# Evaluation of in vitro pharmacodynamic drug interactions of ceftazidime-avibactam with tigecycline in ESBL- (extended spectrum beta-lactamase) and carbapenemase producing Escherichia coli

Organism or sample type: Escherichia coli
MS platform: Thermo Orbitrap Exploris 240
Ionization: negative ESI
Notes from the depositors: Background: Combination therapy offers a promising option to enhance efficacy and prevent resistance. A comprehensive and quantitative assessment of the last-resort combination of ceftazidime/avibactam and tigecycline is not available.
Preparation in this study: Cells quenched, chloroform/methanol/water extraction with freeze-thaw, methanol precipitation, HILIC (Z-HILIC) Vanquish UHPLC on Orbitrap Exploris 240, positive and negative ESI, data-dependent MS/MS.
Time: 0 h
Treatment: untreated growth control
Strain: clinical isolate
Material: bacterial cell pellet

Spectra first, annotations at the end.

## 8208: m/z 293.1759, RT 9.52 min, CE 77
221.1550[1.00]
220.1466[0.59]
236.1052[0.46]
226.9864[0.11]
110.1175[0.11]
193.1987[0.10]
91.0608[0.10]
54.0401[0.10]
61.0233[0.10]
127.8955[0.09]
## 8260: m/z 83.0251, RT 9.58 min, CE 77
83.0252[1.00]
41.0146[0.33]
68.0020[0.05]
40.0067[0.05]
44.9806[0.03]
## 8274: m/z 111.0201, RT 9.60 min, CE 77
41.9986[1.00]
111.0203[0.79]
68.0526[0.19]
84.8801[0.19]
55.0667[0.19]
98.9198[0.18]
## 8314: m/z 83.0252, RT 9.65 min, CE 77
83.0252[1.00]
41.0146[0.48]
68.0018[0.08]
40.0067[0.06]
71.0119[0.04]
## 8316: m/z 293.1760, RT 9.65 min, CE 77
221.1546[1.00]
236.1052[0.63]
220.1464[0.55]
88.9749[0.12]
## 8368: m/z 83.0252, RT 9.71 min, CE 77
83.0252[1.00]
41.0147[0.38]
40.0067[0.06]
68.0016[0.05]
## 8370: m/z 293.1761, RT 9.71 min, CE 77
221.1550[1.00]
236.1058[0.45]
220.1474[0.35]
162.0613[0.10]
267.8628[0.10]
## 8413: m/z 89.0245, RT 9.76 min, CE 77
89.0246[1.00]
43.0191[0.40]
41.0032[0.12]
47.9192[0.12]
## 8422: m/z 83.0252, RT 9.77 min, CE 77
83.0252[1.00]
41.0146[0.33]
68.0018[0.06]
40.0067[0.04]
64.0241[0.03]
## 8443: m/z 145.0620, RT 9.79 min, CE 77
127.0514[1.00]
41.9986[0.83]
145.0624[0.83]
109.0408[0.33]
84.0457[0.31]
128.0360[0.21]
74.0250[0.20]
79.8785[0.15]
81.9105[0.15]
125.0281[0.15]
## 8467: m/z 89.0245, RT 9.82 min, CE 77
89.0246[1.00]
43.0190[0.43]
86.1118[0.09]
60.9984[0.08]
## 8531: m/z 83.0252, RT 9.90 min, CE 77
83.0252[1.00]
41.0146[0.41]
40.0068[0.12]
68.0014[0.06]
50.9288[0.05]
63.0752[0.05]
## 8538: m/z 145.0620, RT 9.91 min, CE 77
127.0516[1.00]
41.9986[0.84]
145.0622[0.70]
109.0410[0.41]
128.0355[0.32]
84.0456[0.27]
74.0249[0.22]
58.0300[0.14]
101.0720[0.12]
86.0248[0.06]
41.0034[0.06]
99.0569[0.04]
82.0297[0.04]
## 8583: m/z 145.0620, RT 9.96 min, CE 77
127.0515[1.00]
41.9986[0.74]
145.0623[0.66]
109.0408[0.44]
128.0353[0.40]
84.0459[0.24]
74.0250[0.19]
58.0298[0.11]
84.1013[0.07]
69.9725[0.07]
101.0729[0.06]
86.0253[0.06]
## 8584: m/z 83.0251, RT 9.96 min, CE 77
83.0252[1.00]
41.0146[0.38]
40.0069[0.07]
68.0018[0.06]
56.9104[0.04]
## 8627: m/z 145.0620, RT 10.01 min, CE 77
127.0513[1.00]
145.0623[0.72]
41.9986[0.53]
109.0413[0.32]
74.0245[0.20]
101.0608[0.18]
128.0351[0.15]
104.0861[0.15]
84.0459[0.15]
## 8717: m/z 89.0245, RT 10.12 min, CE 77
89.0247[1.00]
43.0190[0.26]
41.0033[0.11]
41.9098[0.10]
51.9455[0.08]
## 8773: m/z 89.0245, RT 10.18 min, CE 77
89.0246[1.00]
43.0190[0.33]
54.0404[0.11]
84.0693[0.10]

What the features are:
8208 (293.1759): C17H25O4-; most likely C17H26O4 as [M-H]-. No structure assigned.
Fragment ions: 220.1466 C14H20O2-• | 221.1550 C14H21O2- | 236.1052 C13H16O4-•
Structure candidates for C17H26O4 [M-H]-, most likely first: CC(C)(C)C1=CC(O)(CCC(=O)O)C=C(C(C)(C)C)C1=O, p=11% | (3,5-ditert-butyl-4-hydroxyphenyl) 3-hydroxypropanoate, CC(C)(C)c1cc(OC(=O)CCO)cc(C(C)(C)C)c1O, p=8% | other, p=81%
8260 (83.0251): C3H3N2O-; most likely C3H4N2O as [M-H]-. No structure assigned.
Fragment ions: 68.0020 C2N2O-• | 83.0252 C3H3N2O- precursor
Structure candidates for C3H4N2O [M-H]-, most likely first: N-cyanoacetamide, CC(=O)NC#N, p=43% | other, p=57%
8274 (111.0201): The ion is C4H3N2O2-.
Fragment ions: 41.9986 CNO- | 111.0203 C4H3N2O2- precursor
8314 (83.0252): C3H3N2O-; most likely C3H4N2O as [M-H]-. No structure assigned. Confidence 0.99.
Fragment ions: 68.0018 C2N2O-• | 83.0252 C3H3N2O- precursor
Structure candidates for C3H4N2O [M-H]-, most likely first: N-cyanoacetamide, CC(=O)NC#N, p=43% | other, p=57%
8316 (293.1760): C17H25O4-; most likely C17H26O4 as [M-H]-. No structure assigned.
Fragment ions: 220.1464 C14H20O2-• | 221.1546 C14H21O2- | 236.1052 C13H16O4-•
Structure candidates for C17H26O4 [M-H]-, most likely first: CC(C)(C)C1=CC(O)(CCC(=O)O)C=C(C(C)(C)C)C1=O, p=36% | CCOC(=O)C1=CC(O)(C(C)(C)C)C(=O)C(C(C)(C)C)=C1, p=4% | (3,5-ditert-butyl-4-hydroxyphenyl) 3-hydroxypropanoate, CC(C)(C)c1cc(OC(=O)CCO)cc(C(C)(C)C)c1O, p=4% | other, p=56%
8368 (83.0252): C3H3N2O-; most likely C3H4N2O as [M-H]-. No structure assigned.
Fragment ions: 68.0016 C2N2O-• | 83.0252 C3H3N2O- precursor
Structure candidates for C3H4N2O [M-H]-, most likely first: N-cyanoacetamide, CC(=O)NC#N, p=43% | other, p=57%
8370 (293.1761): The ion is C17H25O4-.
Fragment ions: 220.1474 C14H20O2-• | 221.1550 C14H21O2- | 236.1058 C13H16O4-•
Structure candidates for C17H26O4 [M-H]-, most likely first: Embelin, CCCCCCCC=CCCc1c(O)c(O)cc(O)c1O, p=28% | other, p=72%
8413 (89.0245): The ion is C3H5O3-.
Fragment ions: 41.0032 C2HO- | 43.0191 C2H3O- | 89.0246 C3H5O3- precursor
8422 (83.0252): C3H3N2O-; most likely C3H4N2O as [M-H]-. No structure assigned. Confidence 0.99.
Fragment ions: 68.0018 C2N2O-• | 83.0252 C3H3N2O- precursor
Structure candidates for C3H4N2O [M-H]-, most likely first: N-cyanoacetamide, CC(=O)NC#N, p=43% | other, p=57%
8443 (145.0620): C5H10N2O3, [M-H]-: Glutamine or an isomer (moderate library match). NC(=O)CCC(N)C(=O)O Ambiguous: Ala-gly (CC(N)C(=O)NCC(=O)O) fits too.
Fragment ions: 41.9986 CNO- | 74.0250 C2H4NO2- | 84.0457 C4H6NO- | 109.0408 C5H5N2O- | 127.0514 C5H7N2O2- | 128.0360 C5H6NO3- | 145.0624 C5H9N2O3- precursor
8467 (89.0245): The ion is C3H5O3-.
Fragment ions: 43.0190 C2H3O- | 89.0246 C3H5O3- precursor
8531 (83.0252): C3H3N2O-; most likely C3H4N2O as [M-H]-. No structure assigned.
Fragment ions: 68.0014 C2N2O-• | 83.0252 C3H3N2O- precursor
Structure candidates for C3H4N2O [M-H]-, most likely first: N-cyanoacetamide, CC(=O)NC#N, p=43% | other, p=57%
8538 (145.0620): [M-H]- of Glutamine (C5H10N2O3); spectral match. NC(=O)CCC(N)C(=O)O The isomer Ala-gly (CC(N)C(=O)NCC(=O)O) fits about as well.
Fragment ions: 41.9986 CNO- | 58.0300 C2H4NO- | 74.0249 C2H4NO2- | 82.0297 C4H4NO- | 84.0456 C4H6NO- | 86.0248 C3H4NO2- | 99.0569 C4H7N2O- | 101.0720 C4H9N2O- | 109.0410 C5H5N2O- | 127.0516 C5H7N2O2- | 128.0355 C5H6NO3- | 145.0622 C5H9N2O3- precursor
8583 (145.0620): [M-H]-, C5H10N2O3, NC(=O)CCC(N)C(=O)O, Glutamine [level 2] Alternative with the same formula: Ala-gly (CC(N)C(=O)NCC(=O)O).
Fragment ions: 41.9986 CNO- | 58.0298 C2H4NO- | 74.0250 C2H4NO2- | 84.0459 C4H6NO- | 86.0253 C3H4NO2- | 101.0729 C4H9N2O- | 109.0408 C5H5N2O- | 127.0515 C5H7N2O2- | 128.0353 C5H6NO3- | 145.0623 C5H9N2O3- precursor
8584 (83.0251): C3H3N2O-; most likely C3H4N2O as [M-H]-. No structure assigned. Confidence 0.99.
Fragment ions: 68.0018 C2N2O-• | 83.0252 C3H3N2O- precursor
Structure candidates for C3H4N2O [M-H]-, most likely first: N-cyanoacetamide, CC(=O)NC#N, p=43% | other, p=57%
8627 (145.0620): C5H10N2O3, [M-H]-: Glutamine or an isomer (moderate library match). NC(=O)CCC(N)C(=O)O The isomer Ala-gly (CC(N)C(=O)NCC(=O)O) fits about as well.
Fragment ions: 74.0245 C2H4NO2- | 84.0459 C4H6NO- | 109.0413 C5H5N2O- | 127.0513 C5H7N2O2- | 128.0351 C5H6NO3- | 145.0623 C5H9N2O3- precursor
8717 (89.0245): The ion is C3H5O3-. Confidence 1.00.
Fragment ions: 41.0033 C2HO- | 43.0190 C2H3O- | 89.0247 C3H5O3- precursor
8773 (89.0245): The ion is C3H5O3-.
Fragment ions: 43.0190 C2H3O- | 89.0246 C3H5O3- precursor
